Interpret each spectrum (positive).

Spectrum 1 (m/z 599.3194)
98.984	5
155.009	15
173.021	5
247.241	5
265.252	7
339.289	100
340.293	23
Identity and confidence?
Likely formula C27H51O12P ([M+H]+, ion C27H52O12P+). Confidence 0.99. tR 419 s.
Peaks: m/z 98.984 H4O4P+; m/z 155.009 C3H8O5P+; m/z 247.241 C18H31+; m/z 265.252 C18H33O+; m/z 339.289 C21H39O3+

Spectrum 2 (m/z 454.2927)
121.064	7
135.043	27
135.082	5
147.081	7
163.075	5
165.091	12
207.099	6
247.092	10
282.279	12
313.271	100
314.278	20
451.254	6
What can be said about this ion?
Level 3: LPE 16:0 | C21H44NO7P | [M+H]+. The spectrum gives chain length, not branching or attachment site. tR 419 s.
Peaks: m/z 121.064 C8H9O+; m/z 135.043 C8H7O2+; m/z 147.081 C10H11O+; m/z 163.075 C10H11O2+; m/z 165.091 C10H13O2+; m/z 207.099 C12H15O3+; m/z 282.279 C18H36NO+; m/z 313.271 C19H37O3+

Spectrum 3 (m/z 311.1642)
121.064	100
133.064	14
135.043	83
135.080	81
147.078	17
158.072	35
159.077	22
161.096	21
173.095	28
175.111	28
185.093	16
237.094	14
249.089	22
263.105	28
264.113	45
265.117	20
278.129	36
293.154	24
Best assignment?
Ion formula C20H23O3+; adduct and structure open. Confidence 0.99. tR 420 s.
Peaks: m/z 121.064 C8H9O+; m/z 133.064 C9H9O+; m/z 135.043 C8H7O2+; m/z 135.080 C9H11O+; m/z 147.078 C10H11O+; m/z 161.096 C11H13O+; m/z 173.095 C12H13O+; m/z 175.111 C12H15O+; m/z 185.093 C13H13O+; m/z 249.089 C17H13O2+ (loss of C3H10O); m/z 263.105 C18H15O2+ (loss of C2H8O); m/z 293.154 C20H21O2+ (loss of H2O)

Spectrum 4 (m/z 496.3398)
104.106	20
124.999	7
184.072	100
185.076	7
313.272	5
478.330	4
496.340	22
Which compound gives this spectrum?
lysophosphatidylcholine; LPC 16:0; C24H50NO7P; [M+H]+. tR 420 s.
Peaks: m/z 104.106 C5H14NO+; m/z 124.999 C2H6O4P+; m/z 313.272 C19H37O3+; m/z 478.330 C24H49NO6P+ (loss of H2O); m/z 496.340 C24H51NO7P+ precursor

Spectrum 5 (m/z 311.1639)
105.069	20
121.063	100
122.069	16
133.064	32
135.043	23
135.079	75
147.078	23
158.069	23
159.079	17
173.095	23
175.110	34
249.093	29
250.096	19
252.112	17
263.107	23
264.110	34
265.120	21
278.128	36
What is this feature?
Ion formula C20H23O3+; adduct and structure open. Confidence 0.99. tR 421 s.
Peaks: m/z 105.069 C8H9+; m/z 121.063 C8H9O+; m/z 133.064 C9H9O+; m/z 135.043 C8H7O2+; m/z 135.079 C9H11O+; m/z 147.078 C10H11O+; m/z 159.079 C11H11O+; m/z 173.095 C12H13O+; m/z 175.110 C12H15O+; m/z 263.107 C18H15O2+ (loss of C2H8O); m/z 265.120 C18H17O2+ (loss of C2H6O)

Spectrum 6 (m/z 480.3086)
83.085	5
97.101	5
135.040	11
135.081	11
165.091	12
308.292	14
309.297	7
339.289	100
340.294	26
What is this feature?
lysophosphatidylethanolamine; LPE 18:1; C23H46NO7P; [M+H]+. tR 429 s.
Peaks: m/z 83.085 C6H11+; m/z 97.101 C7H13+; m/z 135.081 C9H11O+; m/z 165.091 C10H13O2+; m/z 308.292 C20H38NO+; m/z 339.289 C21H39O3+

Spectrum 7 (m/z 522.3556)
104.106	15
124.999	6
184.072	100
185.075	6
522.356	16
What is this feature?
[M+H]+ of LPC 18:1, C26H52NO7P (rule-based lipid annotation). The chain is known only by its carbons and double bonds. tR 430 s.
Peaks: m/z 104.106 C5H14NO+; m/z 124.999 C2H6O4P+; m/z 522.356 C26H53NO7P+ precursor

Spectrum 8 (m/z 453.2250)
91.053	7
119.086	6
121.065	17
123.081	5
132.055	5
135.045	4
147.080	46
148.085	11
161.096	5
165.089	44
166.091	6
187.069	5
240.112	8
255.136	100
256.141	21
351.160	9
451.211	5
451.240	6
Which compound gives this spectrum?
No annotation. tR 432 s.

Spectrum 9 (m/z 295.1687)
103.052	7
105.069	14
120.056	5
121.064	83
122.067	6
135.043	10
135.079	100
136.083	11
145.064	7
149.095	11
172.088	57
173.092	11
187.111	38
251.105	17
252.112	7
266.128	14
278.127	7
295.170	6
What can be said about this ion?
Ion formula C20H23O2+; adduct and structure open. Confidence 0.99. tR 434 s.
Peaks: m/z 103.052 C8H7+; m/z 105.069 C8H9+; m/z 121.064 C8H9O+; m/z 135.043 C8H7O2+; m/z 135.079 C9H11O+; m/z 145.064 C10H9O+; m/z 149.095 C10H13O+; m/z 187.111 C13H15O+; m/z 251.105 C17H15O2+ (loss of C3H8); m/z 295.170 C20H23O2+ precursor

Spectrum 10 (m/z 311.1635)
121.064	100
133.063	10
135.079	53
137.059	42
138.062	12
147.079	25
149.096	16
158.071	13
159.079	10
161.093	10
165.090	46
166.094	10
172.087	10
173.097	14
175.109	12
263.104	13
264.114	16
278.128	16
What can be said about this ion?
Ion formula C20H23O3+; adduct and structure open. Confidence 0.99. tR 436 s.
Peaks: m/z 121.064 C8H9O+; m/z 133.063 C9H9O+; m/z 135.079 C9H11O+; m/z 137.059 C8H9O2+; m/z 147.079 C10H11O+; m/z 149.096 C10H13O+; m/z 159.079 C11H11O+; m/z 165.090 C10H13O2+; m/z 173.097 C12H13O+; m/z 175.109 C12H15O+; m/z 263.104 C18H15O2+ (loss of C2H8O)

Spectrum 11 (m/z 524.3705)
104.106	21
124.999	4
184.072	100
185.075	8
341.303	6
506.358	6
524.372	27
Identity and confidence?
lysophosphatidylcholine; LPC 18:0; C26H54NO7P; [M+H]+. tR 459 s.
Peaks: m/z 104.106 C5H14NO+; m/z 124.999 C2H6O4P+; m/z 184.072 C5H15NO4P+; m/z 341.303 C21H41O3+; m/z 506.358 C26H53NO6P+ (loss of H2O); m/z 524.372 C26H55NO7P+ precursor

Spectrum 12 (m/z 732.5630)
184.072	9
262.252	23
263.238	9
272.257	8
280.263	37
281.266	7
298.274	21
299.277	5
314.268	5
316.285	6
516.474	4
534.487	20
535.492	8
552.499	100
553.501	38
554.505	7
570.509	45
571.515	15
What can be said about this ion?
Likely formula C40H77NO10 ([M+H]+, ion C40H78NO10+). Class: Sphingolipids. Confidence 0.99. tR 578 s.
Peaks: m/z 262.252 C18H32N+; m/z 272.257 C16H34NO2+; m/z 280.263 C18H34NO+; m/z 298.274 C18H36NO2+; m/z 314.268 C18H36NO3+; m/z 316.285 C18H38NO3+; m/z 534.487 C34H64NO3+; m/z 552.499 C34H66NO4+; m/z 570.509 C34H68NO5+

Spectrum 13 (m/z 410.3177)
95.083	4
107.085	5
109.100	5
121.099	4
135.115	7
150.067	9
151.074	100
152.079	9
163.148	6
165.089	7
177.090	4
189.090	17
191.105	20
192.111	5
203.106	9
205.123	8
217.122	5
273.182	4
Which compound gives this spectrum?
Level 4: C28H42O2+. tR 590 s.
Peaks: m/z 107.085 C8H11+; m/z 109.100 C8H13+; m/z 121.099 C9H13+; m/z 135.115 C10H15+; m/z 151.074 C9H11O2+; m/z 163.148 C12H19+; m/z 165.089 C10H13O2+; m/z 177.090 C11H13O2+; m/z 189.090 C12H13O2+; m/z 191.105 C12H15O2+; m/z 203.106 C13H15O2+; m/z 205.123 C13H17O2+; m/z 217.122 C14H17O2+; m/z 273.182 C18H25O2+

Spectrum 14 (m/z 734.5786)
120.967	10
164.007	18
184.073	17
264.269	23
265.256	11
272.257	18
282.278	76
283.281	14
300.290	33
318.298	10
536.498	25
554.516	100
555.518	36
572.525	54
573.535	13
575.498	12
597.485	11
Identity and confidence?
Likely formula C40H79NO10 ([M+H]+, ion C40H80NO10+). Confidence 0.94. tR 596 s.
Peaks: m/z 184.073 C12H10NO+; m/z 264.269 C18H34N+; m/z 272.257 C16H34NO2+; m/z 282.278 C18H36NO+; m/z 300.290 C18H38NO2+; m/z 318.298 C18H40NO3+; m/z 536.498 C34H66NO3+; m/z 554.516 C34H68NO4+; m/z 572.525 C34H70NO5+; m/z 573.535 C35H73O5+; m/z 575.498 C37H67O4+

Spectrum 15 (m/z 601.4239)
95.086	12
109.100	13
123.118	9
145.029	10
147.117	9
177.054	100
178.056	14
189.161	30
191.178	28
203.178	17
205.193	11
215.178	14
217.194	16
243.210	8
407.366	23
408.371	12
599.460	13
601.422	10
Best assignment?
Ion formula C40H57O4+; adduct and structure open. Confidence 0.96. tR 612 s.
Peaks: m/z 95.086 C7H11+; m/z 109.100 C8H13+; m/z 123.118 C9H15+; m/z 145.029 C9H5O2+; m/z 147.117 C11H15+; m/z 177.054 C10H9O3+; m/z 189.161 C14H21+; m/z 191.178 C14H23+; m/z 203.178 C15H23+; m/z 205.193 C15H25+; m/z 215.178 C16H23+; m/z 217.194 C16H25+; m/z 243.210 C18H27+; m/z 407.366 C30H47+; m/z 601.422 C40H57O4+ precursor

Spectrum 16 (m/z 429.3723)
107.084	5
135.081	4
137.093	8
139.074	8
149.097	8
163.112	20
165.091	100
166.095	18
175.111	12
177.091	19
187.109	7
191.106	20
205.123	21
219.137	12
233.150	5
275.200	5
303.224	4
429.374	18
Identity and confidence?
Ion formula C29H49O2+; adduct and structure open. Class: Prenol lipids. Confidence 0.98. tR 631 s.
Chance of each structure for C29H48O2 [M+H]+: 0.26 Cc1c(C)c2c(c(C)c1O)CCC(C)(C=CCC(C)CCCC(C)CCCC(C)C)O2; 0.74 none of these
Peaks: m/z 107.084 C8H11+; m/z 139.074 C8H11O2+; m/z 163.112 C11H15O+; m/z 165.091 C10H13O2+; m/z 175.111 C12H15O+; m/z 177.091 C11H13O2+; m/z 187.109 C13H15O+; m/z 191.106 C12H15O2+; m/z 205.123 C13H17O2+; m/z 219.137 C14H19O2+; m/z 233.150 C15H21O2+; m/z 275.200 C18H27O2+; m/z 429.374 C29H49O2+ precursor

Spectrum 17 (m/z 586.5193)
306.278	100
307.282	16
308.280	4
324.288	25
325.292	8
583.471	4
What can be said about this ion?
Likely formula C38H67NO3 ([M+H]+, ion C38H68NO3+). Confidence 0.94. tR 681 s.
Chance of each structure for C38H67NO3 [M+H]+: 0.18 CCCCCC=CCC=CCCCCCCCC(=O)NCCOC(=O)CCCCCCCC=CCC=CCCCCC (in silico); 0.04 CCCCCC=CCC=CCCCCCCCC(=O)N(CCO)C(=O)CCCCCCCC=CCC=CCCCCC; 0.78 none of these
Peaks: m/z 306.278 C20H36NO+; m/z 324.288 C20H38NO2+

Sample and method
Source given for the study: food metagenome
Instrument: maXis
Study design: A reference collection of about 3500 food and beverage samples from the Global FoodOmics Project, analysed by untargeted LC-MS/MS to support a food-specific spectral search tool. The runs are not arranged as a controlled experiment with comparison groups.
Material: food and beverage
Method: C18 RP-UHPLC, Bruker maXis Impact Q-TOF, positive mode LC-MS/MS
Extract: ethanol
Study: Global Foodomics dataset 3500
